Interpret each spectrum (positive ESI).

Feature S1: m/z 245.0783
97.102(3%)
98.060(9%)
125.096(3%)
140.016(3%)
142.078(11%) <C11H10+•>
144.066(3%)
157.101(100%)
185.092(3%)
185.132(3%)
186.022(2%)
189.112(2%)
199.054(3%)
213.033(9%)
213.127(5%)
245.079(9%) <C12H14NaO4+ precursor>
ID: C12H14NaO4+; most likely C12H14O4 as [M+Na]+. No structure assigned. Another ion of the same compound would help confirm this. Elutes at 10.9 min.

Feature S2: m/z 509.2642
70.066(36%) <C4H8N+>
79.055(24%) <C6H7+>
81.070(32%) <C6H9+>
91.055(20%) <C7H7+>
93.070(24%) <C7H9+>
95.086(37%) <C7H11+>
97.077(27%) <C5H9N2+>
105.070(27%) <C8H9+>
107.086(29%) <C8H11+>
119.086(25%) <C9H11+>
122.060(37%) <C7H8NO+>
139.087(63%) <C7H11N2O+>
140.070(25%) <C7H10NO2+>
164.071(27%) <C9H10NO2+>
181.098(19%) <C9H13N2O2+>
183.077(100%) <C8H11N2O3+>
184.060(23%) <C8H10NO4+>
193.097(36%) <C10H13N2O2+>
227.143(19%) <C16H19O+>
265.159(26%) <C19H21O+>
275.144(23%) <C20H19O+>
293.153(35%) <C20H21O2+>
427.238(27%) <C28H31N2O2+ (loss of CH6O4)>
438.206(19%) <C29H28NO3+ (loss of H9NO3)>
455.233(79%) <C29H31N2O3+ (loss of 3 H2O)>
456.216(22%) <C29H30NO4+ (loss of 2 H2O + NH3)>
473.243(85%) <C29H33N2O4+ (loss of 2 H2O)>
491.247(90%)
ID: C29H37N2O6+; most likely C29H36N2O6 as [M+H]+. No structure assigned. Class: Prenol lipids. Elutes at 10.9 min.

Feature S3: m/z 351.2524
71.086(27%) <C5H11+>
79.055(54%) <C6H7+>
81.071(100%) <C6H9+>
83.086(32%) <C6H11+>
91.055(31%) <C7H7+>
93.070(73%) <C7H9+>
95.086(85%) <C7H11+>
97.102(27%) <C7H13+>
99.081(19%) <C6H11O+>
105.070(29%) <C8H9+>
107.086(58%) <C8H11+>
109.102(53%) <C8H13+>
119.086(34%) <C9H11+>
121.101(55%) <C9H13+>
123.117(19%) <C9H15+>
125.096(21%) <C8H13O+>
131.086(33%) <C10H11+>
133.101(26%) <C10H13+>
135.117(34%) <C10H15+>
145.101(27%) <C11H13+>
149.096(28%) <C10H13O+>
159.117(19%) <C12H15+>
167.056(27%)
225.241(24%)
243.211(29%) <C18H27+>
261.222(62%) <C18H29O+ (loss of C3H6O3)>
307.245(22%)
317.212(22%) <C20H29O3+ (loss of CH6O)>
ID: Formula only (level 4): C21H34O4, [M+H]+. Elutes at 10.9 min.

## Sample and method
Organism or sample type: Streptomyces clavuligerus
Mass spectrometer: Q Exactive
Extract: methanol
Genotype: nocE overexpression
Title: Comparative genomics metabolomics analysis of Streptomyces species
